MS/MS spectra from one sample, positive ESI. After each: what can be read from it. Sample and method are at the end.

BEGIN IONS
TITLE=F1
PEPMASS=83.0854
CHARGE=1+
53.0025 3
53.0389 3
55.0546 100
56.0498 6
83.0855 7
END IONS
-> Ion formula C6H11+; adduct and structure open. Retention time: 44.0 min.

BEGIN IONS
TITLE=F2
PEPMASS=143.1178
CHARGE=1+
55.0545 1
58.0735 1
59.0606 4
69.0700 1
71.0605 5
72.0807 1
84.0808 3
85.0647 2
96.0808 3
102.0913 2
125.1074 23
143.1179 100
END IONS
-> Ion formula C7H15N2O+; adduct and structure open. Retention time: 44.0 min.

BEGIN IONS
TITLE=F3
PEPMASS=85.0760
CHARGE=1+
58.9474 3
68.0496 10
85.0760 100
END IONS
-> Ion formula C4H9N2+; adduct and structure open. Retention time: 44.1 min.

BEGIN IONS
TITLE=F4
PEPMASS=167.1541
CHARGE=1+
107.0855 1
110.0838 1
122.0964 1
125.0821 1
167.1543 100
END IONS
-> Ion formula C10H19N2+; adduct and structure open. Retention time: 44.1 min.

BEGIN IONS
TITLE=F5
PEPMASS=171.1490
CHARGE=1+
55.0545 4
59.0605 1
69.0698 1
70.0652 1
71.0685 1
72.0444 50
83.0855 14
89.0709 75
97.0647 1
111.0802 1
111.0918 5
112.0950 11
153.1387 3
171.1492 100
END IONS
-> C9H19N2O+; most likely C9H18N2O as [M+H]+. No structure assigned. Retention time: 44.1 min.
Possible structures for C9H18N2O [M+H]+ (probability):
3-Cyclohexyl-1,1-dimethylurea, CN(C)C(=O)NC1CCCCC1 28%
none of these 72%

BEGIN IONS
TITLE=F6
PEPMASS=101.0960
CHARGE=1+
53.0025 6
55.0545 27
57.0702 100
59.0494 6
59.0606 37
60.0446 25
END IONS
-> Main product ions: 59.0494 C3H7O+, 57.0702 C4H9+, 55.0545 C4H7+. C6H13O+; most likely C6H12O as [M+H]+. No structure assigned. Retention time: 44.1 min.
Possible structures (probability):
n-Butyl vinyl ether, C=COCCCC as [M+H]+ 16%
2-Butoxyethanol, CCCCOCCO as [M+H-H2O]+ 4%
1-ethenoxy-2-methylpropane, C=COCC(C)C as [M+H]+ 4%
3-methylpentanal, CCC(C)CC=O as [M+H]+ 3%
3,3-Dimethylbutyraldehyde, CC(C)(C)CC=O as [M+H]+ 3%
none of these 70%

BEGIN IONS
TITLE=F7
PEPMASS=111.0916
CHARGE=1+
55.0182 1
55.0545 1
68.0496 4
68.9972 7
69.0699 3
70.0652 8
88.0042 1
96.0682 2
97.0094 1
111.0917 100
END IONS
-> Main product ions: 70.0652 C4H8N+, 69.0699 C5H9+, 68.0496 C4H6N+, 55.0545 C4H7+. Ion formula C6H11N2+; adduct and structure open. Retention time: 44.1 min.

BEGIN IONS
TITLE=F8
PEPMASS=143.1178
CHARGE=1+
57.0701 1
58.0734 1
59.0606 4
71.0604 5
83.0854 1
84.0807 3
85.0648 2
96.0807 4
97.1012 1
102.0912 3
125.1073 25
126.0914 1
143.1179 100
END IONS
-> Ion formula C7H15N2O+; adduct and structure open. Retention time: 44.1 min.

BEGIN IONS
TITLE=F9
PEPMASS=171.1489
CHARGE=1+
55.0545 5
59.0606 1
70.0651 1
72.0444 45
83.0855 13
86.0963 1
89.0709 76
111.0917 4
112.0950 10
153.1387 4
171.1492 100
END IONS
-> C9H19N2O+; most likely C9H18N2O as [M+H]+. No structure assigned. Retention time: 44.2 min.
Possible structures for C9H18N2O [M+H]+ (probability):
3-Cyclohexyl-1,1-dimethylurea, CN(C)C(=O)NC1CCCCC1 28%
none of these 72%

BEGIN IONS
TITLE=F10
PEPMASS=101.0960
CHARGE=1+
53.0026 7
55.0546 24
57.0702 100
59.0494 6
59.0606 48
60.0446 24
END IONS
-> Assigned ions: 59.0494 C3H7O+, 57.0702 C4H9+, 55.0546 C4H7+. C6H13O+; most likely C6H12O as [M+H]+. No structure assigned. Class: Organooxygen compounds. Retention time: 44.2 min.
Possible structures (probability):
n-Butyl vinyl ether, C=COCCCC as [M+H]+ 16%
2-Butoxyethanol, CCCCOCCO as [M+H-H2O]+ 4%
1-ethenoxy-2-methylpropane, C=COCC(C)C as [M+H]+ 4%
3-methylpentanal, CCC(C)CC=O as [M+H]+ 3%
3,3-Dimethylbutyraldehyde, CC(C)(C)CC=O as [M+H]+ 3%
none of these 70%

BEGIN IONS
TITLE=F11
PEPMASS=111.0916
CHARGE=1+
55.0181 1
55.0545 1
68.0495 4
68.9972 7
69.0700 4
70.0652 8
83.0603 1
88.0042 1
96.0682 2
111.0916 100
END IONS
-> Fragments: 83.0603 C4H7N2+, 70.0652 C4H8N+, 69.0700 C5H9+, 68.0495 C4H6N+, 55.0545 C4H7+. Ion formula C6H11N2+; adduct and structure open. Retention time: 44.2 min.

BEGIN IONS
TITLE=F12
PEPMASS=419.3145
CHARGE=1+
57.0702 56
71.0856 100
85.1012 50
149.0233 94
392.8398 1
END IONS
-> Ion C26H43O4+; neutral C26H42O4, RDBE 6; structure open. Retention time: 44.2 min.

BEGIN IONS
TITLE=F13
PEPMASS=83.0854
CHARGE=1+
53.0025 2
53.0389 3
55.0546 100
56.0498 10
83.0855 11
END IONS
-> Ion formula C6H11+; adduct and structure open. Retention time: 44.2 min.

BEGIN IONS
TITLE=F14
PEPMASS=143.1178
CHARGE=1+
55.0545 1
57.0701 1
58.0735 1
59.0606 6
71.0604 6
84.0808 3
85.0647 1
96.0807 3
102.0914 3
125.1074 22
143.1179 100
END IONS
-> Ion formula C7H15N2O+; adduct and structure open. Retention time: 44.3 min.

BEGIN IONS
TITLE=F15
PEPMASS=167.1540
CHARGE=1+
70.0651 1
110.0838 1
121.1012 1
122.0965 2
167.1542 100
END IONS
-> Main product ions: 122.0965 C8H12N+, 121.1012 C9H13+, 70.0651 C4H8N+. Ion formula C10H19N2+; adduct and structure open. Retention time: 44.3 min.

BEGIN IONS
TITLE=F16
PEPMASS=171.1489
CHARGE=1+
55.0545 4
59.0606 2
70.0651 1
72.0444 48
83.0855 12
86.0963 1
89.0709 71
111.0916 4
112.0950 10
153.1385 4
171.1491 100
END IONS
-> C9H19N2O+; most likely C9H18N2O as [M+H]+. No structure assigned. Retention time: 44.3 min.
Possible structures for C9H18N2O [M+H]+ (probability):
3-Cyclohexyl-1,1-dimethylurea, CN(C)C(=O)NC1CCCCC1 28%
none of these 72%

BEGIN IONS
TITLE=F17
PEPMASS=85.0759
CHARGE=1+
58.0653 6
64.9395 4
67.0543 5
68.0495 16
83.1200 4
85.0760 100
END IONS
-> Ion formula C4H9N2+; adduct and structure open. Retention time: 44.3 min.

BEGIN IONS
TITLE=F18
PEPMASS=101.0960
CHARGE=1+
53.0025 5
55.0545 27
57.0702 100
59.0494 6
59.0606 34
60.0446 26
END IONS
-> C6H13O+; most likely C6H12O as [M+H]+. No structure assigned. Class: Organooxygen compounds. Retention time: 44.3 min.
Possible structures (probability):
n-Butyl vinyl ether, C=COCCCC as [M+H]+ 16%
2-Butoxyethanol, CCCCOCCO as [M+H-H2O]+ 4%
1-ethenoxy-2-methylpropane, C=COCC(C)C as [M+H]+ 4%
3-methylpentanal, CCC(C)CC=O as [M+H]+ 3%
3,3-Dimethylbutyraldehyde, CC(C)(C)CC=O as [M+H]+ 3%
none of these 70%

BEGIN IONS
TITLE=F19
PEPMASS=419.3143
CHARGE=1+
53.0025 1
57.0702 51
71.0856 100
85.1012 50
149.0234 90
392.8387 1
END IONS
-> C26H43O4+ fits the precursor and fragments; [M+H]+ of C26H42O4. Structure not assigned. Retention time: 44.3 min.

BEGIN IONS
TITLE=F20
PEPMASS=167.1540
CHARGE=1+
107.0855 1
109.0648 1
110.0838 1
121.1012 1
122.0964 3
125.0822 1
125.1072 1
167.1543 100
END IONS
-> Peaks explained: 122.0964 C8H12N+, 107.0855 C8H11+. Ion formula C10H19N2+; adduct and structure open. Retention time: 44.4 min.

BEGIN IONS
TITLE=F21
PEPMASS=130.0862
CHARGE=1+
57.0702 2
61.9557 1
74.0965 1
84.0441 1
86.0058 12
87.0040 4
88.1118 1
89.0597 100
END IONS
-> Ion formula C6H12NO2+; adduct and structure open. Retention time: 44.4 min.

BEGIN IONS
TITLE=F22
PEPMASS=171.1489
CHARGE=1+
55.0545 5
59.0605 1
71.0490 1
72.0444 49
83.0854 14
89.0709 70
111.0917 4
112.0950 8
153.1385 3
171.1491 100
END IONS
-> C9H19N2O+; most likely C9H18N2O as [M+H]+. No structure assigned. Retention time: 44.5 min.
Possible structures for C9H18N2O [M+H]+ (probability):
3-Cyclohexyl-1,1-dimethylurea, CN(C)C(=O)NC1CCCCC1 28%
none of these 72%

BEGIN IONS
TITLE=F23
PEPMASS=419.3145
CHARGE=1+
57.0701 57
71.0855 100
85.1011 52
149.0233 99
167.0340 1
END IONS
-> Main product ions: 149.0233 C8H5O3+, 71.0855 C5H11+, 57.0701 C4H9+. The ion is best explained as C26H43O4+. Retention time: 44.5 min.

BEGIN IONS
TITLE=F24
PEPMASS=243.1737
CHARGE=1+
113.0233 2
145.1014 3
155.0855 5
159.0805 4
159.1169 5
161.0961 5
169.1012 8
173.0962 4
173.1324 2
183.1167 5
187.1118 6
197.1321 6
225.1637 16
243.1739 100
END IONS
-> Fragments: 225.1637 C17H21+, 197.1321 C15H17+, 187.1118 C13H15O+, 169.1012 C13H13+. Ion formula C17H23O+; adduct and structure open. Retention time: 44.5 min.

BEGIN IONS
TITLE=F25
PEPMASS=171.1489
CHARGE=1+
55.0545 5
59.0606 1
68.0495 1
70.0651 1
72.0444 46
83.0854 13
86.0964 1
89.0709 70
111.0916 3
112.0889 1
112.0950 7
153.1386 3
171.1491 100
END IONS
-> Fragments: 89.0709 C3H9N2O+, 83.0854 C6H11+, 72.0444 C3H6NO+. C9H19N2O+; most likely C9H18N2O as [M+H]+. No structure assigned. Retention time: 44.6 min.
Possible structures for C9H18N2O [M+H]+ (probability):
3-Cyclohexyl-1,1-dimethylurea, CN(C)C(=O)NC1CCCCC1 28%
none of these 72%

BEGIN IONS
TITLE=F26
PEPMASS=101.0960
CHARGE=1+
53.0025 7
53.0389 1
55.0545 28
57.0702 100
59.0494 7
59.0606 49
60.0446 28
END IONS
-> Fragments: 59.0494 C3H7O+, 57.0702 C4H9+, 55.0545 C4H7+. C6H13O+; most likely C6H12O as [M+H]+. No structure assigned. Retention time: 44.6 min.
Possible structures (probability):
n-Butyl vinyl ether, C=COCCCC as [M+H]+ 16%
2-Butoxyethanol, CCCCOCCO as [M+H-H2O]+ 4%
1-ethenoxy-2-methylpropane, C=COCC(C)C as [M+H]+ 4%
3-methylpentanal, CCC(C)CC=O as [M+H]+ 3%
3,3-Dimethylbutyraldehyde, CC(C)(C)CC=O as [M+H]+ 3%
none of these 70%

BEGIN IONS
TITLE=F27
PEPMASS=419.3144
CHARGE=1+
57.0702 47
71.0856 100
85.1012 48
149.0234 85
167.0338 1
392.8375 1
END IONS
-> Ion C26H43O4+; neutral C26H42O4, RDBE 6; structure open. Retention time: 44.6 min.

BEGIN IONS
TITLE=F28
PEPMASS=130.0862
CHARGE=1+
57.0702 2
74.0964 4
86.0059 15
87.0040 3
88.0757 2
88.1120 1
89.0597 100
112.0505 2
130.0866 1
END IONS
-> Ion formula C6H12NO2+; adduct and structure open. Retention time: 44.6 min.

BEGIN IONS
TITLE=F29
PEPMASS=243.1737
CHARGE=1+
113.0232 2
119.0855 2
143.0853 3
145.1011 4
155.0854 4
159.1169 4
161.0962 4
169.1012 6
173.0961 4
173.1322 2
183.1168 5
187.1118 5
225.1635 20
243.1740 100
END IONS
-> Fragments: 225.1635 C17H21+, 187.1118 C13H15O+, 169.1012 C13H13+. Ion formula C17H23O+; adduct and structure open. Retention time: 44.6 min.
Possible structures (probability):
falcarindiol, C=CC(O)C#CC#CC(O)C=CCCCCCCC as [M+H-H2O]+ 8%
1,1,4a,6-tetramethyl-2,3,4,9a-tetrahydrofluoren-9-one, Cc1ccc2c(c1)C1(C)CCCC(C)(C)C1C2=O as [M+H]+ 5%
none of these 87%

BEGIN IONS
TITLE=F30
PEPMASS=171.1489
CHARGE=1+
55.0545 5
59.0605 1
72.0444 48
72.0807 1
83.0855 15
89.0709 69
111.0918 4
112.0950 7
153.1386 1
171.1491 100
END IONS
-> Fragment formulas: 111.0918 C6H11N2+, 89.0709 C3H9N2O+, 83.0855 C6H11+, 72.0444 C3H6NO+, 55.0545 C4H7+. C9H19N2O+; most likely C9H18N2O as [M+H]+. No structure assigned. Retention time: 44.7 min.
Possible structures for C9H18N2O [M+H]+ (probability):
3-Cyclohexyl-1,1-dimethylurea, CN(C)C(=O)NC1CCCCC1 28%
none of these 72%

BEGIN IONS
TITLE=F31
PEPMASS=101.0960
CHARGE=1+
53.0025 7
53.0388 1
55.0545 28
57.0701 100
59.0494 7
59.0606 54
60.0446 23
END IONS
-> Fragments: 57.0701 C4H9+, 55.0545 C4H7+. C6H13O+; most likely C6H12O as [M+H]+. No structure assigned. Class: Organooxygen compounds. Retention time: 44.7 min.
Possible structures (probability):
n-Butyl vinyl ether, C=COCCCC as [M+H]+ 16%
2-Butoxyethanol, CCCCOCCO as [M+H-H2O]+ 4%
1-ethenoxy-2-methylpropane, C=COCC(C)C as [M+H]+ 4%
3-methylpentanal, CCC(C)CC=O as [M+H]+ 3%
3,3-Dimethylbutyraldehyde, CC(C)(C)CC=O as [M+H]+ 3%
none of these 70%

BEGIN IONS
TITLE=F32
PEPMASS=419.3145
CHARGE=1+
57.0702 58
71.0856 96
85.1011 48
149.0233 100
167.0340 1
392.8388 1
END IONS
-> Level 4: C26H43O4+. Retention time: 44.7 min.

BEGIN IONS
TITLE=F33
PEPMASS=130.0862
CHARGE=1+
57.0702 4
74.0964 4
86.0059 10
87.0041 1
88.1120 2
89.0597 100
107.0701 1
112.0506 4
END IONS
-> Ion formula C6H12NO2+; adduct and structure open. Retention time: 44.7 min.

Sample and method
Sample origin: Mus musculus
Instrument: Thermo Exactive Plus Orbitrap
Material: bone marrow-derived macrophages
Treatment: cystine starvation plus LPS
Genotype: wild type
Method: HILIC, positive mode
Time: 9 h
Sample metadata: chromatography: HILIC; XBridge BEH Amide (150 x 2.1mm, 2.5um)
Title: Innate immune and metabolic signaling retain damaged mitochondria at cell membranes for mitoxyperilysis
